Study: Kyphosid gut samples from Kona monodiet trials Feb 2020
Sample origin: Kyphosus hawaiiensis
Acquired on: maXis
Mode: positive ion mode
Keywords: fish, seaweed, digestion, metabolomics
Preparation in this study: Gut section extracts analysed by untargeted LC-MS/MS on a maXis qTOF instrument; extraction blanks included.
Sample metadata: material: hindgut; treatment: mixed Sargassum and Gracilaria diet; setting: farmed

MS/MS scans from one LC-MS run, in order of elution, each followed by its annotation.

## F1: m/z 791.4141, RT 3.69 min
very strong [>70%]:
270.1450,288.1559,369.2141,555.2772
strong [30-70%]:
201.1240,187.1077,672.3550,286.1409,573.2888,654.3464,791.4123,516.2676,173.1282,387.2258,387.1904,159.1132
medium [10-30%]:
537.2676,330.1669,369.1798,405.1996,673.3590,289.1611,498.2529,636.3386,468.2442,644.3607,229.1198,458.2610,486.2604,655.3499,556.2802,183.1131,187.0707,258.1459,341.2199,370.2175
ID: Not annotated.

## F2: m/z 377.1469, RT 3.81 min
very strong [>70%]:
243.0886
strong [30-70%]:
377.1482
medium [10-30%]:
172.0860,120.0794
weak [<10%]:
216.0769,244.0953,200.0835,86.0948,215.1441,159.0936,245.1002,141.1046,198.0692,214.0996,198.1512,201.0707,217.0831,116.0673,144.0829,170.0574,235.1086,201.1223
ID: Riboflavin, Cc1cc2nc3c(=O)[nH]c(=O)nc-3n(CC(O)C(O)C(O)CO)c2cc1C; C17H20N4O6, [M+H]+. No standard was run.
Peak formulas, by exact mass: 377.1482 C17H21N4O6+ precursor; 216.0769 C11H10N3O2+ loss of C6H11NO4; 172.0860 C10H10N3+
Structure candidates for C17H20N4O6 [M+H]+, most likely first: 0.91 Riboflavin, Cc1cc2nc3c(=O)[nH]c(=O)nc-3n(CC(O)C(O)C(O)CO)c2cc1C; 0.09 not listed

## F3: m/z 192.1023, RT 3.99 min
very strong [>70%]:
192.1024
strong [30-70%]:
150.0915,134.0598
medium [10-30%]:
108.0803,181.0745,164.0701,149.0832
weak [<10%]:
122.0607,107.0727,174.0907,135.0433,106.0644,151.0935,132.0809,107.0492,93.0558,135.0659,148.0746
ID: Ion formula C11H14NO2+; adduct and structure open. Likely class: Pyridines and derivatives.
Peak formulas, by exact mass: 192.1024 C11H14NO2+ precursor; 174.0907 C11H12NO+ loss of H2O; 164.0701 C9H10NO2+ loss of C2H4; 150.0915 C9H12NO+ loss of C2H2O; 149.0832 C9H11NO+•; 148.0746 C9H10NO+ loss of C2H4O; 135.0433 C8H7O2+ loss of C3H7N; 134.0598 C8H8NO+ loss of C3H6O; 132.0809 C9H10N+ loss of C2H4O2; 122.0607 C7H8NO+ loss of C4H6O; 108.0803 C7H10N+ loss of C4H4O2; 107.0727 C7H9N+•; 107.0492 C7H7O+ loss of C4H7NO; 106.0644 C7H8N+ loss of C4H6O2

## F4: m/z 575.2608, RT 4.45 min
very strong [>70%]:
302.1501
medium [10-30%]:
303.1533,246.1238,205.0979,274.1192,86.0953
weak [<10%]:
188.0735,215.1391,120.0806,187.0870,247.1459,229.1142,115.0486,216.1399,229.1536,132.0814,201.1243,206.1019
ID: Ion formula C30H35N6O6+; adduct and structure open.
Peak formulas, by exact mass: 302.1501 C16H20N3O3+; 274.1192 C14H16N3O3+; 246.1238 C13H16N3O2+; 229.1142 C5H17N4O6+; 215.1391 C10H19N2O3+; 205.0979 C11H13N2O2+; 187.0870 C11H11N2O+; 120.0806 C8H10N+

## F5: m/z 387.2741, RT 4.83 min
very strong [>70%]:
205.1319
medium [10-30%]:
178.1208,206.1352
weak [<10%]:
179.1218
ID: Ion formula C20H36N4NaO2+; adduct and structure open.
Peak formulas, by exact mass: 205.1319 C10H18N2NaO+ loss of C10H18N2O; 178.1208 C9H17NNaO+

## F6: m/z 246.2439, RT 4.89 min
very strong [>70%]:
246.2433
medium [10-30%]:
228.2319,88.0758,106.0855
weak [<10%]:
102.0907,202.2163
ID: Ion formula C14H32NO2+; adduct and structure open.
Peak formulas, by exact mass: 246.2433 C14H32NO2+ precursor; 228.2319 C14H30NO+ loss of H2O; 202.2163 C12H28NO+ loss of C2H4O

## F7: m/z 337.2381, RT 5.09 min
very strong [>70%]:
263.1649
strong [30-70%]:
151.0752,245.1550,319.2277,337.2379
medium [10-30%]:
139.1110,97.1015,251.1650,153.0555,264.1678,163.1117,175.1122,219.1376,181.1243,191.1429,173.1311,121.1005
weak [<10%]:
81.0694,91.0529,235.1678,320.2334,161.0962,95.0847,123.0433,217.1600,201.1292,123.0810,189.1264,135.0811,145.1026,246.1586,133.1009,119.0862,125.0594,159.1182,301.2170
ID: Ion formula C20H33O4+; adduct and structure open.
Peak formulas, by exact mass: 337.2379 C20H33O4+ precursor; 319.2277 C20H31O3+ loss of H2O; 301.2170 C20H29O2+ loss of 2 H2O; 263.1649 C16H23O3+ loss of C4H10O; 251.1650 C15H23O3+ loss of C5H10O; 219.1376 C14H19O2+ loss of C6H14O2; 191.1429 C13H19O+ loss of C7H14O3; 189.1264 C13H17O+ loss of C7H16O3; 175.1122 C12H15O+ loss of C8H18O3; 163.1117 C11H15O+ loss of C9H18O3; 161.0962 C11H13O+ loss of C9H20O3; 153.0555 C8H9O3+ loss of C12H24O; 151.0752 C9H11O2+ loss of C11H22O2; 139.1110 C9H15O+ loss of C11H18O3; 135.0811 C9H11O+; 133.1009 C10H13+; 125.0594 C7H9O2+; 123.0810 C8H11O+; 123.0433 C7H7O2+; 121.1005 C9H13+; 119.0862 C9H11+; 97.1015 C7H13+; 95.0847 C7H11+; 81.0694 C6H9+

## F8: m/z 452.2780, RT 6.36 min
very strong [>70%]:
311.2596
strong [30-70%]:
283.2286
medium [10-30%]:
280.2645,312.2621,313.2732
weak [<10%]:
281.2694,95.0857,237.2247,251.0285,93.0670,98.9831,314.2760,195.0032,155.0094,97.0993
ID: lysophosphatidylethanolamine; LPE 16:1; C21H42NO7P; [M+H]+.
Peak formulas, by exact mass: 313.2732 C19H37O3+ loss of C2H6NO4P; 283.2286 C20H29N+•; 280.2645 C18H34NO+ loss of C3H9O6P; 95.0857 C7H11+

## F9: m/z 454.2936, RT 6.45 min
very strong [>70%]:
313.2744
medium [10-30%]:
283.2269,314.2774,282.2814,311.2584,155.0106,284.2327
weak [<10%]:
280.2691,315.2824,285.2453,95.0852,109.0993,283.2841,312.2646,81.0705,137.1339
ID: Lipid: LPE 16:0 (C21H44NO7P, [M+H]+).
Peak formulas, by exact mass: 313.2744 C19H37O3+ loss of C2H8NO4P; 311.2584 C19H35O3+ loss of C2H10NO4P; 283.2269 C17H31O3+ loss of C4H14NO4P; 155.0106 C3H8O5P+; 95.0852 C7H11+

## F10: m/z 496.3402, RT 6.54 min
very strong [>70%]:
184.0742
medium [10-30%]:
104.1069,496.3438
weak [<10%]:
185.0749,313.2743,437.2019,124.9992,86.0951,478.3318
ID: lysophosphatidylcholine; LPC 16:0; C24H50NO7P; [M+H]+. The spectrum gives chain length, not branching or attachment site.
Peak formulas, by exact mass: 496.3438 C24H51NO7P+ precursor; 313.2743 C19H37O3+ loss of C5H14NO4P; 124.9992 C2H6O4P+; 104.1069 C5H14NO+

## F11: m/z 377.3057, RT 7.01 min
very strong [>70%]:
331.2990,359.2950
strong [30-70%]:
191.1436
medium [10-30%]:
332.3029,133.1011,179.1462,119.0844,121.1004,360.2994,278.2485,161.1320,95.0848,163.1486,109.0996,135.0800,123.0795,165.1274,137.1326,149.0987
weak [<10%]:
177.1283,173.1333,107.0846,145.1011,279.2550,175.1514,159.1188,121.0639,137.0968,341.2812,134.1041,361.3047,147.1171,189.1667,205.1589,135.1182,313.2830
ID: Ion formula C24H41O3+; adduct and structure open.
Peak formulas, by exact mass: 359.2950 C24H39O2+ loss of H2O; 331.2990 C23H39O+ loss of CH2O2; 205.1589 C14H21O+ loss of C10H20O2; 191.1436 C13H19O+ loss of C11H22O2; 173.1333 C13H17+; 165.1274 C11H17O+; 163.1486 C12H19+; 161.1320 C12H17+; 147.1171 C11H15+; 145.1011 C11H13+; 137.1326 C10H17+; 137.0968 C9H13O+; 135.0800 C9H11O+; 133.1011 C10H13+; 123.0795 C8H11O+; 121.1004 C9H13+; 121.0639 C8H9O+; 107.0846 C8H11+; 95.0848 C7H11+

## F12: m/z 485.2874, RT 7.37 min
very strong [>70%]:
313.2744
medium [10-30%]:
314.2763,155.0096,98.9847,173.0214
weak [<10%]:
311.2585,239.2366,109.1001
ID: [M+H]+ of LPG 16:0, C22H45O9P; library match, given at the level the spectrum supports.
Peak formulas, by exact mass: 313.2744 C19H37O3+ loss of C3H9O6P; 239.2366 C16H31O+; 173.0214 C3H10O6P+; 155.0096 C3H8O5P+; 109.1001 C8H13+

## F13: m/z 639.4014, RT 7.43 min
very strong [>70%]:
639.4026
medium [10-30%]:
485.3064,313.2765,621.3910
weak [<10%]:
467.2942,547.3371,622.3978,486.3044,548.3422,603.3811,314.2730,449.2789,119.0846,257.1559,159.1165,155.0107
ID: Ion C40H56NaO5+, likely [M+Na]+ of C40H56O5; structure open.
Peak formulas, by exact mass: 639.4026 C40H56NaO5+ precursor; 622.3978 C40H55NaO4+•; 621.3910 C40H54NaO4+ loss of H2O; 547.3371 C33H48NaO5+ loss of C7H8; 485.3064 C33H41O3+ loss of C7H15NaO2; 467.2942 C33H39O2+ loss of C7H17NaO3; 449.2789 C31H38NaO+ loss of C9H18O4; 159.1165 C12H15+; 119.0846 C9H11+
Structure candidates for C40H56O5 [M+Na]+, most likely first: 0.29 Fucoxanthinol, CC(C=C=C1C(C)(C)CC(O)CC1(C)O)=CC=CC(C)=CC=CC=C(C)C=CC=C(C)C(=O)CC12OC1(C)CC(O)CC2(C)C; 0.03 Allenicmytiloxanthin, CC(C=C=C1C(C)(C)CC(O)CC1(C)O)=CC=CC(C)=CC=CC=C(C)C=CC=C(C)C(O)=CC(=O)C1(C)CC(O)CC1(C)C; 0.68 not listed

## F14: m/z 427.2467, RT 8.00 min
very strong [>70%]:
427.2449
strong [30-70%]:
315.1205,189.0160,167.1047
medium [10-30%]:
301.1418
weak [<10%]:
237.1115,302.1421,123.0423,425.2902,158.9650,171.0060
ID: Ion C24H36NaO5+, likely [M+Na]+ of C24H36O5; structure open.
Peak formulas, by exact mass: 427.2449 C24H36NaO5+ precursor; 315.1205 C16H20NaO5+ loss of C8H16; 237.1115 C13H17O4+ loss of C11H19NaO; 189.0160 C8H6NaO4+; 167.1047 C8H16NaO2+; 123.0423 C5H8NaO2+
Structure candidates for C24H36O5 [M+Na]+, most likely first: 0.08 CCCCC(CC)COC(=O)c1ccccc1C(=O)OCC(CC)CCC(C)=O (in silico); 0.05 2-O-octanoyl 1-O-octyl benzene-1,2-dicarboxylate, CCCCCCCCOC(=O)c1ccccc1C(=O)OC(=O)CCCCCCC; 0.87 not listed

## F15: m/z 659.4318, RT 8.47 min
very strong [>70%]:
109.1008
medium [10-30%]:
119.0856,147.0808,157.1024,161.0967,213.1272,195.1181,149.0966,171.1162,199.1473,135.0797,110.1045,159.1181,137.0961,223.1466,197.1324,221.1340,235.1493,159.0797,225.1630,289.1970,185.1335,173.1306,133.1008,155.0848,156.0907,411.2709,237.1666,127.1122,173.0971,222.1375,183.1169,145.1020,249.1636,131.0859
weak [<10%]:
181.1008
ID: [M+H]+ of C42H58O6. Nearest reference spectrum Fucoxanthin, CC(=O)OC1CC(C)(C)C(=C=CC(C)=CC=CC(C)=CC=CC=C(C)C=CC=C(C)C(=O)CC23OC2(C)CC(O)CC3(C)C)C(C)(O)C1; the fit is partial, so an isomer is as likely.
Peak formulas, by exact mass: 249.1636 C19H21+; 225.1630 C17H21+; 213.1272 C15H17O+; 199.1473 C15H19+; 197.1324 C15H17+; 183.1169 C14H15+; 171.1162 C13H15+; 161.0967 C11H13O+; 159.0797 C11H11O+; 149.0966 C10H13O+; 147.0808 C10H11O+; 145.1020 C11H13+; 137.0961 C9H13O+; 135.0797 C9H11O+; 133.1008 C10H13+; 119.0856 C9H11+; 109.1008 C8H13+

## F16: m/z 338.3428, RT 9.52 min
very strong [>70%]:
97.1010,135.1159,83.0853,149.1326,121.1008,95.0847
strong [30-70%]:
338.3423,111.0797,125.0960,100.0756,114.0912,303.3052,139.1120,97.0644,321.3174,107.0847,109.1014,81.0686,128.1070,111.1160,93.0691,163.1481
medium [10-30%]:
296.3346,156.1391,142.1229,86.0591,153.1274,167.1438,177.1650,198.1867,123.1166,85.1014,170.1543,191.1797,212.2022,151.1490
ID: Ion formula C22H44NO+; adduct and structure open.
Peak formulas, by exact mass: 338.3423 C22H44NO+ precursor; 303.3052 C22H39+ loss of H2O + NH3; 170.1543 C10H20NO+ loss of C12H24; 167.1438 C11H19O+ loss of C11H25N; 163.1481 C12H19+ loss of C10H25NO; 156.1391 C9H18NO+ loss of C13H26; 153.1274 C10H17O+ loss of C12H27N; 151.1490 C11H19+ loss of C11H25NO; 149.1326 C11H17+ loss of C11H27NO; 142.1229 C8H16NO+ loss of C14H28; 139.1120 C9H15O+ loss of C13H29N; 135.1159 C10H15+; 128.1070 C7H14NO+; 125.0960 C8H13O+; 123.1166 C9H15+; 121.1008 C9H13+; 114.0912 C6H12NO+; 111.1160 C8H15+; 111.0797 C7H11O+; 109.1014 C8H13+; 107.0847 C8H11+; 100.0756 C5H10NO+; 97.1010 C7H13+; 97.0644 C6H9O+; 95.0847 C7H11+; 93.0691 C7H9+; 86.0591 C4H8NO+; 85.1014 C6H13+; 83.0853 C6H11+

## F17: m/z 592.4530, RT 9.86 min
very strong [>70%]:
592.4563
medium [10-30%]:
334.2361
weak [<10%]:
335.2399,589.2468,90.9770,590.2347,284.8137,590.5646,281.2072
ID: Unknown.

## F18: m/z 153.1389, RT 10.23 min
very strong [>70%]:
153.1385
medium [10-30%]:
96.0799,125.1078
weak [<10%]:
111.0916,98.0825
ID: Ion formula C9H17N2+; adduct and structure open.
Peak formulas, by exact mass: 153.1385 C9H17N2+ precursor; 125.1078 C7H13N2+ loss of C2H4; 111.0916 C6H11N2+ loss of C3H6; 96.0799 C6H10N+ loss of C3H7N

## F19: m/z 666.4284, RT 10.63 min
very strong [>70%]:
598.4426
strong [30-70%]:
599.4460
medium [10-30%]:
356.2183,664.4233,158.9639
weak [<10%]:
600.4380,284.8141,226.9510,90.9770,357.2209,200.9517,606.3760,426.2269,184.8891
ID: Not annotated.

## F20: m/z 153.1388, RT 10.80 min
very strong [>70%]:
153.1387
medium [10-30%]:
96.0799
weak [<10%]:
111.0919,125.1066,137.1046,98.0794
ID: Ion formula C9H17N2+; adduct and structure open. Likely class: Azepanes.
Peak formulas, by exact mass: 153.1387 C9H17N2+ precursor; 125.1066 C7H13N2+ loss of C2H4; 111.0919 C6H11N2+ loss of C3H6; 96.0799 C6H10N+ loss of C3H7N
